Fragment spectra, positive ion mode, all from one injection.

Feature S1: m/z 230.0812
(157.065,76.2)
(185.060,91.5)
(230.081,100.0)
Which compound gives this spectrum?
The ion is C13H12NO3+. Another ion of the same compound would help confirm this. Elutes at 4.3 min.
Peak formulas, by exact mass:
- 230.081: C13H12NO3+ (precursor)
- 185.060: C12H9O2+ (loss of CH3NO)
- 157.065: C11H9O+ (loss of C2H3NO2)

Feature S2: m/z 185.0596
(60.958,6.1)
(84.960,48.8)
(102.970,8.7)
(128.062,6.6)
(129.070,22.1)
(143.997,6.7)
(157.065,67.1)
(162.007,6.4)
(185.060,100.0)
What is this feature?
The ion is C12H9O2+. May be an in-source fragment. Elutes at 4.4 min.
Peak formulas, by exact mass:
- 185.060: C12H9O2+ (precursor)
- 157.065: C11H9O+ (loss of CO)
- 129.070: C10H9+ (loss of C2O2)

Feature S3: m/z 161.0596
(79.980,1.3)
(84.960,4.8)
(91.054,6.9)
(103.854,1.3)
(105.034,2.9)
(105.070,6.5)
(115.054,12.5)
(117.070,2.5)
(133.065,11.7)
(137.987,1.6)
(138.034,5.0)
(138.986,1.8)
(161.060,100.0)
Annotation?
Likely formula C10H8O2 ([M+H]+, ion C10H9O2+). Elutes at 4.4 min.
Peak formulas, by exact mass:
- 161.060: C10H9O2+ (precursor)
- 133.065: C9H9O+ (loss of CO)
- 117.070: C9H9+ (loss of CO2)
- 115.054: C9H7+ (loss of CH2O2)
- 105.070: C8H9+ (loss of C2O2)
- 105.034: C7H5O+ (loss of C3H4O)
- 91.054: C7H7+ (loss of C3H2O2)

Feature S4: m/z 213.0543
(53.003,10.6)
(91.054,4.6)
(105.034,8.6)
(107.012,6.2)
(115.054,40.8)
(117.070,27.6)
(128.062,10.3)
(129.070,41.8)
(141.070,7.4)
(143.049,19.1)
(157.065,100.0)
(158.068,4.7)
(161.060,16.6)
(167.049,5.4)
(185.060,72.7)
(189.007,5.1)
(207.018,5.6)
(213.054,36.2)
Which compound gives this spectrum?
The ion is C13H9O3+. Elutes at 4.4 min.
Peak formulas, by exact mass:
- 213.054: C13H9O3+ (precursor)
- 185.060: C12H9O2+ (loss of CO)
- 167.049: C12H7O+ (loss of CH2O2)
- 157.065: C11H9O+ (loss of C2O2)
- 143.049: C10H7O+ (loss of C3H2O2)
- 141.070: C11H9+ (loss of C2O3)
- 129.070: C10H9+ (loss of C3O3)
- 128.062: C10H8+•
- 115.054: C9H7+ (loss of C4H2O3)
- 105.034: C7H5O+
- 53.003: C3HO+

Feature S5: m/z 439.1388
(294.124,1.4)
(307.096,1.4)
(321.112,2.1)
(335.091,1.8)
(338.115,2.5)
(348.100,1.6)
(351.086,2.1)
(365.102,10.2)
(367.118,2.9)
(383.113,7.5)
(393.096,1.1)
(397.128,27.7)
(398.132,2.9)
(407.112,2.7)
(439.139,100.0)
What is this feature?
Likely formula C24H22O8 ([M+H]+, ion C24H23O8+). Elutes at 5.2 min.
Peak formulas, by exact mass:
- 439.139: C24H23O8+ (precursor)
- 407.112: C23H19O7+ (loss of CH4O)
- 397.128: C22H21O7+ (loss of C2H2O)
- 393.096: C22H17O7+ (loss of C2H6O)
- 383.113: C21H19O7+ (loss of C3H4O)
- 367.118: C21H19O6+ (loss of C3H4O2)
- 365.102: C21H17O6+ (loss of C3H6O2)
- 351.086: C20H15O6+ (loss of C4H8O2)
- 335.091: C20H15O5+
- 321.112: C20H17O4+
- 307.096: C19H15O4+
Ranked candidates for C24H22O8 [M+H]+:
- Kotanin, COc1cc(C)c2c(OC)cc(=O)oc2c1-c1c(OC)cc(C)c2c(OC)cc(=O)oc12, p=0.30
- COc1cc2oc(=O)cc(OC)c2c(C)c1-c1c(OC)cc(C)c2c(OC)cc(=O)oc12, p=0.04
- none of these, p=0.66

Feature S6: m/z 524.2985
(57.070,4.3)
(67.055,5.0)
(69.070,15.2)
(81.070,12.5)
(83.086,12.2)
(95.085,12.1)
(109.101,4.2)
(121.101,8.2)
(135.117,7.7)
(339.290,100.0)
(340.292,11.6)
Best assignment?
The ion is C24H47NO9P+. Likely class: Glycerophospholipids. Elutes at 6.2 min.
Peak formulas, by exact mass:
- 339.290: C21H39O3+
- 135.117: C10H15+
- 121.101: C9H13+
- 109.101: C8H13+
- 95.085: C7H11+
- 83.086: C6H11+
- 81.070: C6H9+
- 69.070: C5H9+
- 67.055: C5H7+
- 57.070: C4H9+

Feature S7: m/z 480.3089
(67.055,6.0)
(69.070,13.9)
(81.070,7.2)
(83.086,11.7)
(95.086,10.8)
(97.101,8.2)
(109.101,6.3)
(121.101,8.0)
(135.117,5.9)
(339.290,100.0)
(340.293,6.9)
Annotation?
lysophosphatidylethanolamine; LPE 18:1; C23H46NO7P; [M+H]+. Double-bond position and branching are not determined. Elutes at 6.3 min.
Peak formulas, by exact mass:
- 339.290: C21H39O3+
- 135.117: C10H15+
- 121.101: C9H13+
- 109.101: C8H13+
- 97.101: C7H13+
- 95.086: C7H11+
- 83.086: C6H11+
- 81.070: C6H9+
- 69.070: C5H9+
- 67.055: C5H7+

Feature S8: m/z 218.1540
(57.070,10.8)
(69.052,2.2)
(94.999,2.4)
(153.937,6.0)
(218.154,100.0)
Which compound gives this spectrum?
The ion is C14H20NO+. Elutes at 6.6 min.
Peak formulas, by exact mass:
- 218.154: C14H20NO+ (precursor)
- 57.070: C4H9+

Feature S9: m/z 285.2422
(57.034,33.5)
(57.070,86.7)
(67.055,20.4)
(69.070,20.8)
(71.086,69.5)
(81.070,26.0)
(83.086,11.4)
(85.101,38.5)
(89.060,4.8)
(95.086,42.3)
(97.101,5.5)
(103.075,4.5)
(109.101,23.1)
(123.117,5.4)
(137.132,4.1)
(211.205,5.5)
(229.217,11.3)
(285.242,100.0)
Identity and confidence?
[M+H-H2O]+ of MG 14:0, C17H34O4; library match, given at the level the spectrum supports. Belongs to monoacylglycerol. Elutes at 6.9 min.
Peak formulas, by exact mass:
- 285.242: C17H33O3+ (precursor)
- 229.217: C14H29O2+ (loss of C3H4O)
- 211.205: C14H27O+ (loss of C3H6O2)
- 137.132: C10H17+
- 123.117: C9H15+
- 109.101: C8H13+
- 103.075: C5H11O2+
- 97.101: C7H13+
- 95.086: C7H11+
- 85.101: C6H13+
- 83.086: C6H11+
- 81.070: C6H9+
- 71.086: C5H11+
- 69.070: C5H9+
- 67.055: C5H7+
- 57.070: C4H9+
- 57.034: C3H5O+

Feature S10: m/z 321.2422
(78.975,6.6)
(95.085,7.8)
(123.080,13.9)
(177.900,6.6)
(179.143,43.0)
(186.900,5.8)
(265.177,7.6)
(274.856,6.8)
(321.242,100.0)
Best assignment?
The ion is C20H33O3+. Elutes at 7.4 min.
Peak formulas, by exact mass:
- 321.242: C20H33O3+ (precursor)
- 179.143: C12H19O+
- 123.080: C8H11O+
- 95.085: C7H11+

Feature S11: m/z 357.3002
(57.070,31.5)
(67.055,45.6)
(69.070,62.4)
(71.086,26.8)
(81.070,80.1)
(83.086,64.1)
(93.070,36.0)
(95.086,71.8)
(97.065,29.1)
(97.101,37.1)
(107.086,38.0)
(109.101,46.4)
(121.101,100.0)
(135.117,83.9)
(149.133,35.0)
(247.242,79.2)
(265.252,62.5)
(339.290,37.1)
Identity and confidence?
Lipid MG 18:1 (C21H40O4, [M+H]+); chains and positions are not fixed. Elutes at 7.8 min.
Peak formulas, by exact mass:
- 339.290: C21H39O3+ (loss of H2O)
- 265.252: C18H33O+ (loss of C3H8O3)
- 247.242: C18H31+
- 149.133: C11H17+
- 135.117: C10H15+
- 121.101: C9H13+
- 109.101: C8H13+
- 107.086: C8H11+
- 97.101: C7H13+
- 97.065: C6H9O+
- 95.086: C7H11+
- 93.070: C7H9+
- 83.086: C6H11+
- 81.070: C6H9+
- 71.086: C5H11+
- 69.070: C5H9+
- 67.055: C5H7+
- 57.070: C4H9+

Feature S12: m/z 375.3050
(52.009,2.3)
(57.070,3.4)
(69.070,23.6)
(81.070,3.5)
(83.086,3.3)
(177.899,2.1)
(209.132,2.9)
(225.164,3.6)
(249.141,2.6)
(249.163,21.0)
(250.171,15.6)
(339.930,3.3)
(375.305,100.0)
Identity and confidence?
The ion is C28H39+. Elutes at 9.6 min.
Peak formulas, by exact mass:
- 375.305: C28H39+ (precursor)
- 250.171: C19H22+•
- 249.163: C19H21+
- 225.164: C17H21+
- 209.132: C16H17+
- 83.086: C6H11+
- 81.070: C6H9+
- 69.070: C5H9+
- 57.070: C4H9+

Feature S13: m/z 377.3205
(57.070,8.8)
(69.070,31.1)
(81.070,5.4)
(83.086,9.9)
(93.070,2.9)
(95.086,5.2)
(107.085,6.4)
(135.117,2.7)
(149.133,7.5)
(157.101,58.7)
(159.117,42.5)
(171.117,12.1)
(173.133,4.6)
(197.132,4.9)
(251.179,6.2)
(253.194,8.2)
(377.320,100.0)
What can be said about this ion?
The ion is C28H41+. Elutes at 9.8 min.
Peak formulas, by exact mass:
- 377.320: C28H41+ (precursor)
- 253.194: C19H25+
- 251.179: C19H23+
- 197.132: C15H17+
- 173.133: C13H17+
- 171.117: C13H15+
- 159.117: C12H15+
- 157.101: C12H13+
- 149.133: C11H17+
- 135.117: C10H15+
- 107.085: C8H11+
- 95.086: C7H11+
- 93.070: C7H9+
- 83.086: C6H11+
- 81.070: C6H9+
- 69.070: C5H9+
- 57.070: C4H9+
Ranked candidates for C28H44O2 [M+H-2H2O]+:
- CC1=C(C=CC2=CCCC3(C)C2CCC3C(C)C=CC(C)C(C)C)CC(O)CC1O, p=0.06
- CC(C)C(C)C=CC(C)C1CCC2C3=C(CCC21C)C1(C)CCC(O)CC1(O)C=C3 (in silico), p=0.05
- none of these, p=0.89

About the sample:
Source given for the study: C57BL/6N
Acquired on: Q Exactive
Method: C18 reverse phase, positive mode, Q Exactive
Time: necropsy
Extract: methanol-water (1:1)
Material: drinking water
Latitude and longitude as deposited: 42.06 N, 87.67 W
Data set: ONR Primary - Stool
Tags: sleep, GNPS, ONR, Stool, Metabolomics
Repository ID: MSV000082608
